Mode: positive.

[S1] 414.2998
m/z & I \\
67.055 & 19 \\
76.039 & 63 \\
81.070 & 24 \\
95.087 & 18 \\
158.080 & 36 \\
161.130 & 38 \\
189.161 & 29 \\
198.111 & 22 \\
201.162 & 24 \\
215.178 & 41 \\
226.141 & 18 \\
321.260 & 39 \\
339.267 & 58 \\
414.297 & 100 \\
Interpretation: Composition C26H40NO3+; not identified further. Class: Steroids and steroid derivatives. Confidence 0.99.
Possible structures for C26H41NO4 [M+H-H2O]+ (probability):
- 30% CC(CCC(=O)NCC(=O)O)C1CCC2C3CC=C4CC(O)CCC4(C)C3CCC12C
- 70% not listed
Annotated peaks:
- 67.055 = C5H7+
- 76.039 = C2H6NO2+
- 81.070 = C6H9+
- 158.080 = C7H12NO3+
- 198.111 = C10H16NO3+
- 201.162 = C15H21+
- 215.178 = C16H23+
- 339.267 = C24H35O+
- 414.297 = C26H40NO3+ precursor

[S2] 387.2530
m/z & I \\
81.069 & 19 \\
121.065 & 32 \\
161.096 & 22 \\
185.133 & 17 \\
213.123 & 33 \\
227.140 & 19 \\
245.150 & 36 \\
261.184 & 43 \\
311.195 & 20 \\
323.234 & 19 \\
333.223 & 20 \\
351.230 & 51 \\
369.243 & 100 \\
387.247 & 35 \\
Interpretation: Composition C24H35O4+; not identified further. Class: Steroids and steroid derivatives. Confidence 1.00.
Annotated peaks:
- 81.069 = C6H9+
- 121.065 = C8H9O+
- 161.096 = C11H13O+
- 185.133 = C14H17+
- 261.184 = C17H25O2+
- 323.234 = C23H31O+
- 351.230 = C24H31O2+
- 369.243 = C24H33O3+
- 387.247 = C24H35O4+ precursor

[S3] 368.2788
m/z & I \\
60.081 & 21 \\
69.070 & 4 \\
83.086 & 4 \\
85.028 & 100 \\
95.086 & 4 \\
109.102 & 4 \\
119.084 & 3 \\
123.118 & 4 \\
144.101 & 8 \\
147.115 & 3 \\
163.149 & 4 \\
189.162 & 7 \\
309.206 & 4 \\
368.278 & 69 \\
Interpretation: acylcarnitine; CAR 14:2; C21H37NO4; [M+H]+.
Annotated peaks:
- 60.081 = C3H10N+
- 83.086 = C6H11+
- 85.028 = C4H5O2+
- 144.101 = C7H14NO2+
- 189.162 = C14H21+
- 368.278 = C21H38NO4+ precursor

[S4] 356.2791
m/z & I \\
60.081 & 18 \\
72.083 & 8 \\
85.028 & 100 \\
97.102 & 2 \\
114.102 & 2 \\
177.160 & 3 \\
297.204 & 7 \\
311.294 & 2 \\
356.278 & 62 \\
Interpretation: Fragments are those of a acylcarnitine. Mass fits CAR 13:1, C20H37NO4, as [M+H]+.
Annotated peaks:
- 60.081 = C3H10N+
- 85.028 = C4H5O2+
- 297.204 = C17H29O4+
- 356.278 = C20H38NO4+ precursor

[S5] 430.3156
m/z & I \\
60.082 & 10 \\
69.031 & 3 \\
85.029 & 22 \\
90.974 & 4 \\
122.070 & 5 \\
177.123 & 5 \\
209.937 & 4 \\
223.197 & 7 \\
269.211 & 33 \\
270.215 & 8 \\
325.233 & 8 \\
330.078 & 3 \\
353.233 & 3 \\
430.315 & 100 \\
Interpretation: CAR 16:1;O2, C23H43NO6, [M+H]+; acylcarnitine by its class-specific fragments. The places of the oxygens and of any double bond are not determined.
Annotated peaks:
- 85.029 = C4H5O2+
- 269.211 = C16H29O3+
- 353.233 = C20H33O5+
- 430.315 = C23H44NO6+ precursor

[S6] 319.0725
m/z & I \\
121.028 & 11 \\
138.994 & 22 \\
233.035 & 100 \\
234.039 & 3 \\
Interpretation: Fenofibric acid, CC(C)(Oc1ccc(C(=O)c2ccc(Cl)cc2)cc1)C(=O)O; C17H15ClO4, [M+H]+. No standard was run. Confidence 0.97.
Possible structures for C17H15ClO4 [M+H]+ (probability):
- 97% Fenofibric acid, CC(C)(Oc1ccc(C(=O)c2ccc(Cl)cc2)cc1)C(=O)O
- 3% not listed
Annotated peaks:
- 121.028 = C7H5O2+
- 138.994 = C7H4ClO+ from *C(=O)c1ccc(Cl)cc1
- 233.035 = C13H10ClO2+ from *Oc1ccc(C(=O)c2ccc(Cl)cc2)cc1

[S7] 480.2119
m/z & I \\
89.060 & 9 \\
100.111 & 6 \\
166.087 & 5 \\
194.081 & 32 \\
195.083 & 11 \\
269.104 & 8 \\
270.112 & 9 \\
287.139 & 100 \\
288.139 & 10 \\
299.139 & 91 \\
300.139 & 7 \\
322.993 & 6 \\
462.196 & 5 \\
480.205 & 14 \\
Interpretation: Likely formula C26H29N3O6 ([M+H]+, ion C26H30N3O6+). Class: Tetrapyrroles and derivatives. Confidence 0.91.
Possible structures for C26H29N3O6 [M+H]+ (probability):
- 22% C=CC1=C(C)C(=Cc2[nH]c(Cc3[nH]c(C=O)c(C)c3CCC(=O)O)c(CCC(=O)O)c2C)NC1=O
- 18% C=CC1=C(C)C(=O)NC1=Cc1[nH]c(Cc2[nH]c(C=O)c(C)c2CCC(=O)O)c(CCC(=O)O)c1C
- 60% not listed
Annotated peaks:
- 100.111 = C6H14N+
- 166.087 = C9H12NO2+
- 194.081 = C10H12NO3+
- 270.112 = C16H16NO3+
- 287.139 = C16H19N2O3+
- 299.139 = C17H19N2O3+

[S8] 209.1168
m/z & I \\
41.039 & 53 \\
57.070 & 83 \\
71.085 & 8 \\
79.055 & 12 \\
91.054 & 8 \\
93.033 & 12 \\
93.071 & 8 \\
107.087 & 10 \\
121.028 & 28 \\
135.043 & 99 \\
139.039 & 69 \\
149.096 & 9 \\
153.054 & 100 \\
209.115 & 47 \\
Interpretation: Composition C12H17O3+; not identified further. Confidence 0.99.
Annotated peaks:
- 41.039 = C3H5+
- 57.070 = C4H9+
- 71.085 = C5H11+
- 79.055 = C6H7+
- 91.054 = C7H7+
- 93.033 = C6H5O+
- 93.071 = C7H9+
- 121.028 = C7H5O2+
- 135.043 = C8H7O2+
- 139.039 = C7H7O3+
- 149.096 = C10H13O+
- 153.054 = C8H9O3+
- 209.115 = C12H17O3+ precursor

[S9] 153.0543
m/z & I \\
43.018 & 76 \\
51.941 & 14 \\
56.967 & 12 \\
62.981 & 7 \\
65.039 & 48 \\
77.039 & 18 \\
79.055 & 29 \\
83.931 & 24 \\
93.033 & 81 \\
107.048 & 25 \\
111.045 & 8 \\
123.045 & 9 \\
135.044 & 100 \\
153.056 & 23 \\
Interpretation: Composition C8H9O3+; not identified further. Confidence 1.00.
Annotated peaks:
- 43.018 = C2H3O+
- 65.039 = C5H5+
- 77.039 = C6H5+
- 79.055 = C6H7+
- 93.033 = C6H5O+
- 107.048 = C7H7O+
- 111.045 = C6H7O2+
- 135.044 = C8H7O2+
- 153.056 = C8H9O3+ precursor

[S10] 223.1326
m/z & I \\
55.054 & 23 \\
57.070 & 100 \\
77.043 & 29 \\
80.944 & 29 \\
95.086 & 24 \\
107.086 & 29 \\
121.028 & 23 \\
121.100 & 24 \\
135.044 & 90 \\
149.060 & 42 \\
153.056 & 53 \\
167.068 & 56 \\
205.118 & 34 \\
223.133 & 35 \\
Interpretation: Composition C13H19O3+; not identified further. Confidence 0.99.
Annotated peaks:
- 55.054 = C4H7+
- 57.070 = C4H9+
- 95.086 = C7H11+
- 107.086 = C8H11+
- 121.028 = C7H5O2+
- 121.100 = C9H13+
- 135.044 = C8H7O2+
- 149.060 = C9H9O2+
- 223.133 = C13H19O3+ precursor

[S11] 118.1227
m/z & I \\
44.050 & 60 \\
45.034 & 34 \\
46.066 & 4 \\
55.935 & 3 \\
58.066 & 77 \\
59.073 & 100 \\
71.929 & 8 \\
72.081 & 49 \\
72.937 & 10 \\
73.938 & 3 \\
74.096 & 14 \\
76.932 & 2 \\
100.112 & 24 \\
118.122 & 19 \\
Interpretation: Composition C6H16NO+; not identified further. Class: Organonitrogen compounds. Confidence 1.00.
Annotated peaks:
- 44.050 = C2H6N+
- 45.034 = C2H5O+
- 58.066 = C3H8N+
- 72.081 = C4H10N+
- 74.096 = C4H12N+
- 100.112 = C6H14N+
- 118.122 = C6H16NO+ precursor

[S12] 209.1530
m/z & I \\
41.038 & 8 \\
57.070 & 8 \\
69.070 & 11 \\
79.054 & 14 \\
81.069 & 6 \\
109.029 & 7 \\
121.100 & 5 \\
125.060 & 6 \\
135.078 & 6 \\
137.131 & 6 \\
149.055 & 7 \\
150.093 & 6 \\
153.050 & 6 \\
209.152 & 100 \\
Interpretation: Composition C13H21O2+; not identified further. Confidence 0.96.
Possible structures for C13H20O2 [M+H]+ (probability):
- 24% CC(=O)C=CC12OC1(C)CCCC2(C)C
- 76% not listed
Annotated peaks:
- 41.038 = C3H5+
- 57.070 = C4H9+
- 69.070 = C5H9+
- 79.054 = C6H7+
- 81.069 = C6H9+
- 109.029 = C6H5O2+
- 209.152 = C13H21O2+ precursor

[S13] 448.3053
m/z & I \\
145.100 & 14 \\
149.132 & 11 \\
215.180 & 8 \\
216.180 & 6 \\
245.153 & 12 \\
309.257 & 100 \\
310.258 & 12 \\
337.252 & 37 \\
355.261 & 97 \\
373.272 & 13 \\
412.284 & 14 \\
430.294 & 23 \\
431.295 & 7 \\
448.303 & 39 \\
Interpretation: Likely formula C26H41NO5 ([M+H]+, ion C26H42NO5+). Class: Steroids and steroid derivatives. Confidence 0.89.
Possible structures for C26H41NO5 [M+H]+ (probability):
- 16% CC(CCC(=O)NCC(=O)O)C1CCC2C3CCC4CC(O)CCC4(C)C3CC(=O)C12C (in silico)
- 84% not listed
Annotated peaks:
- 145.100 = C11H13+
- 149.132 = C11H17+
- 215.180 = C16H23+
- 245.153 = C16H21O2+
- 309.257 = C23H33+
- 337.252 = C24H33O+
- 355.261 = C24H35O2+
- 373.272 = C24H37O3+
- 412.284 = C26H38NO3+
- 430.294 = C26H40NO4+
- 448.303 = C26H42NO5+ precursor

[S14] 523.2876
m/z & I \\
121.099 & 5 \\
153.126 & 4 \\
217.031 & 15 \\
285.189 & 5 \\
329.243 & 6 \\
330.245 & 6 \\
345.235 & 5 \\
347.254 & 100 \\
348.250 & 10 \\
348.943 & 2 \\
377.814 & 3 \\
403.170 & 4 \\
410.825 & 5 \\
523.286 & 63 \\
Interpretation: Likely formula C26H44O9 ([M+Na]+, ion C26H44NaO9+). Confidence 0.93.
Annotated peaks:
- 153.126 = C10H17O+
- 217.031 = C6H10NaO7+
- 329.243 = C20H34NaO2+
- 347.254 = C20H36NaO3+
- 523.286 = C26H44NaO9+ precursor

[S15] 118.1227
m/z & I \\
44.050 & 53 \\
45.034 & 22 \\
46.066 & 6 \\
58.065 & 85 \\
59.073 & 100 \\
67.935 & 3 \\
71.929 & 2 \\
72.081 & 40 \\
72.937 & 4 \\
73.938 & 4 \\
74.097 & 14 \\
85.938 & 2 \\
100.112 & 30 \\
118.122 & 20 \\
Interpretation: Composition C6H16NO+; not identified further. Class: Organonitrogen compounds. Confidence 1.00.
Annotated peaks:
- 44.050 = C2H6N+
- 45.034 = C2H5O+
- 58.065 = C3H8N+
- 72.081 = C4H10N+
- 74.097 = C4H12N+
- 100.112 = C6H14N+
- 118.122 = C6H16NO+ precursor

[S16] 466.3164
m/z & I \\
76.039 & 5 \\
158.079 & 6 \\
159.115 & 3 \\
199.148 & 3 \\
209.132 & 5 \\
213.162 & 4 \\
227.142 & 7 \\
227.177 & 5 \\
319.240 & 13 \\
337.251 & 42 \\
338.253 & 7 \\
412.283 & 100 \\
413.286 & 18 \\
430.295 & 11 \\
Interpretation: Level 3: C26H43NO6 | [M+H]+ | glycocholic acid or isomer | CC(CCC(=O)NCC(=O)O)C1CCC2C3C(O)CC4CC(O)CCC4(C)C3CC(O)C12C. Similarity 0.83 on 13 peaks.
Annotated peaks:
- 76.039 = C2H6NO2+
- 199.148 = C15H19+
- 209.132 = C16H17+
- 227.142 = C16H19O+
- 319.240 = C24H31+
- 337.251 = C24H33O+
- 412.283 = C26H38NO3+
- 430.295 = C26H40NO4+

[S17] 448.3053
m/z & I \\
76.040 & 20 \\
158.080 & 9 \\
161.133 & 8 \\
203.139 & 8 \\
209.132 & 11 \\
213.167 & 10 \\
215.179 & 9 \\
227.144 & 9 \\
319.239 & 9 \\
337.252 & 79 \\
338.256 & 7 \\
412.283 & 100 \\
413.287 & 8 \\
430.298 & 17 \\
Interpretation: Composition C26H42NO5+; not identified further. Confidence 1.00.
Annotated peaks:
- 76.040 = C2H6NO2+
- 158.080 = C7H12NO3+
- 209.132 = C16H17+
- 215.179 = C16H23+
- 319.239 = C24H31+
- 337.252 = C24H33O+
- 412.283 = C26H38NO3+

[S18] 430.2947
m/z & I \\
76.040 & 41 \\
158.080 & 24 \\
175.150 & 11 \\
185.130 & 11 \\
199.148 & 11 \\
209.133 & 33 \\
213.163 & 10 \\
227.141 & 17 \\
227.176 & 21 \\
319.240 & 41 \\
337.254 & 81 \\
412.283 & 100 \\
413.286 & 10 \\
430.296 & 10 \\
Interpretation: Composition C26H40NO4+; not identified further. Class: Steroids and steroid derivatives. Confidence 1.00. May be an in-source fragment of S17.
Annotated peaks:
- 76.040 = C2H6NO2+
- 158.080 = C7H12NO3+
- 199.148 = C15H19+
- 209.133 = C16H17+
- 213.163 = C16H21+
- 319.240 = C24H31+
- 337.254 = C24H33O+
- 412.283 = C26H38NO3+
- 430.296 = C26H40NO4+ precursor

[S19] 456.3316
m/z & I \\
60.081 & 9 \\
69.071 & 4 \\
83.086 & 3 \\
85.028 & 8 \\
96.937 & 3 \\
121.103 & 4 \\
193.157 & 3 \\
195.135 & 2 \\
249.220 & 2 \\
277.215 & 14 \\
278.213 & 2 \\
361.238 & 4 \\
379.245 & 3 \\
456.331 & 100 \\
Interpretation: Level 3: CAR 18:2;O2 | C25H45NO6 | [M+H]+. The places of the oxygens and of any double bond are not determined.
Annotated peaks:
- 60.081 = C3H10N+
- 69.071 = C5H9+
- 83.086 = C6H11+
- 85.028 = C4H5O2+
- 193.157 = C13H21O+
- 249.220 = C17H29O+
- 277.215 = C18H29O2+
- 361.238 = C22H33O4+
- 379.245 = C22H35O5+
- 456.331 = C25H46NO6+ precursor

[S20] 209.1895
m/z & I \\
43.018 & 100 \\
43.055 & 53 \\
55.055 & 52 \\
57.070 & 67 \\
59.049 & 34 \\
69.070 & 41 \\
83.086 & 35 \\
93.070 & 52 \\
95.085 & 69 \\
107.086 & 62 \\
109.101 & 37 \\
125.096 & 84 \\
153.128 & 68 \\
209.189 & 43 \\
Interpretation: Composition C14H25O+; not identified further. Confidence 1.00.
Annotated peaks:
- 43.018 = C2H3O+
- 43.055 = C3H7+
- 55.055 = C4H7+
- 57.070 = C4H9+
- 59.049 = C3H7O+
- 69.070 = C5H9+
- 83.086 = C6H11+
- 93.070 = C7H9+
- 95.085 = C7H11+
- 109.101 = C8H13+
- 125.096 = C8H13O+
- 209.189 = C14H25O+ precursor

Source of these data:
Organism or sample type: Homo sapiens
MS platform: 6545 Q-TOF LC/MS
Project: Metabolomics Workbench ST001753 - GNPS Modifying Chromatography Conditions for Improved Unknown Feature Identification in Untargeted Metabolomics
Tags: GNPS
Repository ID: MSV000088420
